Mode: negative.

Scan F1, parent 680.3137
strong (>30%): 112.984 [C2H2NaO4-]
weak (<5%): 221.030 232.734 380.979 434.108
ID: Ion formula C32H52NNaO11P-; adduct and structure open. Another ion of the same compound would help confirm this. Observed at 1.5 min. Energy setting: 25.

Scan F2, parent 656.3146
strong (>30%): 89.023 [C3H5O3-] 112.984 [C2H2NaO4-]
medium (5-30%): 327.231 [C22H31O2-]
weak (<5%): 552.310
ID: Ion formula C30H52NNaO11P-; adduct and structure open. Another ion of the same compound would help confirm this. Observed at 1.6 min. Energy setting: 25.

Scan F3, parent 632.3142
strong (>30%): 112.984 [C2H2NaO4-]
medium (5-30%): 89.023 [C3H5O3-]
weak (<5%): 303.234 524.612
ID: Ion formula C28H52NNaO11P-; adduct and structure open. Another ion of the same compound would help confirm this. Observed at 1.8 min. Energy setting: 25.

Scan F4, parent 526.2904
strong (>30%): 329.246 [C22H33O2- (C5H12NO5P lost)]
medium (5-30%): 174.955 196.036 [C5H11NO5P-] 241.215 [C15H29O2-] 285.257 [C21H33-] 466.290 526.293 [precursor]
weak (<5%): 109.110 127.049 476.161
ID: Fragments are those of a lysophosphatidylethanolamine. Mass fits LPE 22:5, C27H46NO7P, as [M-H]-. Double-bond position and branching are not determined. Observed at 1.9 min. Energy setting: 25.

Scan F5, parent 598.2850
strong (>30%): 102.955 226.947 [C3H6ClNaO6P-]
medium (5-30%): 270.101 437.935 471.861 484.190
ID: Ion formula C25H51ClNNaO9P-; adduct and structure open. Another ion of the same compound would help confirm this. Observed at 2.1 min. Energy setting: 25.

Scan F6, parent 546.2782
strong (>30%): 281.246 [C18H33O2-] 478.290 [C23H45NO7P- (CHNaO2 lost)]
medium (5-30%): 196.036 546.275 [precursor]
weak (<5%): 152.994 478.211
ID: Ion formula C24H46NNaO9P-; adduct and structure open. Likely class: Glycerophospholipids. Another ion of the same compound would help confirm this. Observed at 2.3 min. Energy setting: 25.

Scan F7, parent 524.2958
strong (>30%): 152.994 [C3H6O5P-] 437.264 [C21H42O7P- (C3H5NO2 lost)]
medium (5-30%): 78.957 524.296 [precursor]
ID: Ion formula C24H47NO9P-; adduct and structure open. Observed at 2.4 min. Energy setting: 25.

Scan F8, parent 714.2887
strong (>30%): 146.936 190.926 608.259 654.258 [C34H43BrF2N5O- (CH4N2O lost)]
medium (5-30%): 176.163 184.004 564.268
ID: Best formula C35H48BrF2N7O2 as [M-H]-; not identified further. Observed at 3.0 min. Energy setting: 25.

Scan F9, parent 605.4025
strong (>30%): 113.023 [C5H5O3-] 605.402 [precursor]
medium (5-30%): 75.007 85.028 95.012 112.984 163.074 [C10H11O2-] 175.023 [C6H7O6-] 332.857 429.373
ID: Ion formula C35H57O8-; adduct and structure open. Observed at 6.1 min. Energy setting: 25.

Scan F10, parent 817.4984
strong (>30%): 279.231 [C18H31O2-] 327.230 [C22H31O2-] 817.497 [precursor]
medium (5-30%): 110.926 283.241 [C21H31-]
weak (<5%): 112.984 360.187 481.412 507.811 578.354
ID: Likely formula C46H75O10P ([M-H]-, ion C46H74O10P-). Likely class: Glycerophospholipids. Observed at 6.4 min. Energy setting: 25.

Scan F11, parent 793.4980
strong (>30%): 279.231 [C18H31O2-] 303.230 [C20H31O2-] 793.497 [precursor]
medium (5-30%): 112.984 144.901 227.121 227.144 267.715 367.062 436.405
ID: Best ion formula, uncertain: C44H74O10P-. Observed at 6.7 min. Energy setting: 25.

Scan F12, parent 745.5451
strong (>30%): 685.524 [C38H74N2O6P- (C2H4O2 lost)]
medium (5-30%): 168.041 [C4H11NO4P-] 699.472
weak (<5%): 575.414 [C30H60N2O6P- (C10H18O2 lost)]
ID: [M+HCOO]- of SM 34:2;O2, C39H77N2O6P. Observed at 7.8 min. Energy setting: 25.

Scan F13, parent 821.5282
strong (>30%): 281.247 [C18H33O2-] 329.246 [C22H33O2-] 821.526 [precursor]
medium (5-30%): 285.257 [C21H33-] 395.227
weak (<5%): 90.965 92.119 578.182 652.720 746.369
ID: Ion formula C46H78O10P-; adduct and structure open. Likely class: Glycerophospholipids. Observed at 8.0 min. Energy setting: 25.

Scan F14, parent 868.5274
strong (>30%): 112.984 [C2H2NaO4-]
weak (<5%): 86.940 98.914 205.205 231.128 797.380
ID: Ion formula C44H80NNaO12P-; adduct and structure open. Another ion of the same compound would help confirm this. Observed at 8.2 min. Energy setting: 25.

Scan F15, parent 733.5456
strong (>30%): 673.525 [C37H74N2O6P- (C2H4O2 lost)]
medium (5-30%): 168.041 [C4H11NO4P-]
ID: Level 3: SM 33:1;O2 | C38H77N2O6P | [M+HCOO]-. Sum composition; the individual chains are not resolved. Observed at 8.2 min. Energy setting: 25.

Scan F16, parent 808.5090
strong (>30%): 152.994 [C3H6O5P-] 255.230 [C16H31O2-] 281.246 [C18H33O2-] 283.263 391.222 [C19H36O6P-] 417.240 [C28H33O3-] 419.255 [C28H35O3-] 721.477 [C41H70O8P- (C3H5NO2 lost)]
medium (5-30%): 78.957 [O3P-] 228.827
ID: [M-H]- of PS 38:5, C44H76NO10P (rule-based lipid annotation). Only the total of carbons and double bonds is known. Observed at 8.5 min. Energy setting: 25.

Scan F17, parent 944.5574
strong (>30%): 112.984 [C2H2NaO4-]
ID: Ion formula C50H84NNaO12P-; adduct and structure open. Another ion of the same compound would help confirm this. Observed at 8.8 min. Energy setting: 25.

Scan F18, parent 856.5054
strong (>30%): 152.994 283.263 [C18H35O2-] 419.254 546.278 856.505 [precursor]
medium (5-30%): 262.008 [C6H10NNaO7P-] 327.231 463.220 [C23H37NaO6P-] 590.247 769.474
ID: Ion formula C46H76NNaO10P-; adduct and structure open. Likely class: Glycerophospholipids. Another ion of the same compound would help confirm this. Observed at 8.9 min. Energy setting: 25.

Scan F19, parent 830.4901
strong (>30%): 255.231 [C16H31O2-] 283.241 [C21H31-] 327.231 [C22H31O2-] 762.503 [C43H73NO8P- (CHNaO2 lost)]
medium (5-30%): 256.235 303.230 [C20H31O2-] 304.234 305.237 452.275 769.541
ID: [M-H+HCOONa]- of PE 38:6, C43H74NO8P. Another ion of the same compound would help confirm this. Observed at 9.0 min. Energy setting: 25.

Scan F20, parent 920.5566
strong (>30%): 112.984 [C2H2NaO4-]
ID: Ion formula C48H84NNaO12P-; adduct and structure open. Another ion of the same compound would help confirm this. Observed at 9.1 min. Energy setting: 25.

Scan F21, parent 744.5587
strong (>30%): 89.023 101.023 536.501 [C34H66NO3-] 698.554 [C40H76NO8- (CH2O2 lost)]
medium (5-30%): 113.022 119.033 255.231 [C16H31O2-] 279.230 [C18H31O2-] 280.234 281.241
ID: Ion formula C41H78NO10-; adduct and structure open. Observed at 9.3 min. Energy setting: 25.

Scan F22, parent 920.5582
strong (>30%): 112.984 [C2H2NaO4-]
weak (<5%): 303.232
ID: Ion formula C48H84NNaO12P-; adduct and structure open. Another ion of the same compound would help confirm this. Observed at 9.5 min. Energy setting: 25.

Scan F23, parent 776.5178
strong (>30%): 269.247 [C17H33O2-] 283.241 [C21H31-] 327.231 [C22H31O2-] 776.519 [precursor]
medium (5-30%): 164.904 229.267 229.291 250.087 394.806 466.292 [C29H40NO4-]
ID: Likely formula C44H76NO8P ([M-H]-, ion C44H75NO8P-). Likely class: Glycerophospholipids. Observed at 9.6 min. Energy setting: 25.

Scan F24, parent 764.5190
strong (>30%): 255.231 [C16H31O2-] 329.246 [C22H33O2-]
medium (5-30%): 285.257 [C21H33-] 452.275 [C21H43NO7P-] 764.519 [precursor]
weak (<5%): 140.010 [C2H7NO4P-] 196.036 231.210 301.215 303.230
ID: PE 16:0_22:5, C43H76NO8P, [M-H]-; phosphatidylethanolamine by its class-specific fragments. Observed at 9.8 min. Energy setting: 25.

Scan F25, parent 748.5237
strong (>30%): 303.231 [C20H31O2-] 329.246 [C22H33O2-] 748.521 [precursor]
medium (5-30%): 436.280 [C21H43NO6P-] 462.295 [C23H45NO6P-]
weak (<5%): 95.865 259.240 276.829 285.257 418.272
ID: Likely formula C43H76NO7P ([M-H]-, ion C43H75NO7P-). Likely class: Glycerophospholipids. Observed at 10.0 min. Energy setting: 25.

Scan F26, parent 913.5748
strong (>30%): 913.576 [precursor]
medium (5-30%): 152.994 [C3H6O5P-] 222.999 [C6H8O7P-] 241.010 [C6H10O8P-] 297.036 [C9H14O9P-] 303.231 [C20H31O2-] 311.293 [C20H39O2-] 447.284 [C23H44O6P-] 609.336 [C29H54O11P-]
weak (<5%): 439.221 [C23H36O6P-]
ID: PI 20:0_20:4, C49H87O13P, [M-H]-; phosphatidylinositol by its class-specific fragments. Observed at 10.2 min. Energy setting: 25.

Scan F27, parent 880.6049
strong (>30%): 283.262 [C18H35O2-] 303.231 [C20H31O2-] 309.279 329.247 [C22H33O2-] 820.578 [C47H83NO8P- (C2H4O2 lost)]
medium (5-30%): 144.890 146.920 168.041 [C4H11NO4P-] 255.229 357.279
ID: Level 3: PC 18:0_22:5 | C48H86NO8P | [M+HCOO]-. Observed at 10.2 min. Energy setting: 25.

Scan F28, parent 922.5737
strong (>30%): 112.984 [C2H2NaO4-]
ID: Ion formula C48H86NNaO12P-; adduct and structure open. Another ion of the same compound would help confirm this. Observed at 10.3 min. Energy setting: 25.

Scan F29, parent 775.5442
strong (>30%): 281.247 [C18H33O2-] 283.262 [C18H35O2-] 775.544 [precursor]
medium (5-30%): 90.087 111.922 208.951 220.007 309.276 525.161 715.572
ID: Likely formula C42H81O10P ([M-H]-, ion C42H80O10P-). Likely class: Glycerophospholipids. Observed at 10.3 min. Energy setting: 25.

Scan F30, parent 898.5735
strong (>30%): 112.984 [C2H2NaO4-]
ID: Ion formula C46H86NNaO12P-; adduct and structure open. Another ion of the same compound would help confirm this. Observed at 10.4 min. Energy setting: 25.

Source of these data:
Species: Mus musculus
Mass spectrometer: Thermo Q Exactive Plus Orbitrap
Time: 16 weeks
Method: negative mode, reversed phase C18
Material: liver
Genotype: wild type
Treatment: high-fat diet
Sample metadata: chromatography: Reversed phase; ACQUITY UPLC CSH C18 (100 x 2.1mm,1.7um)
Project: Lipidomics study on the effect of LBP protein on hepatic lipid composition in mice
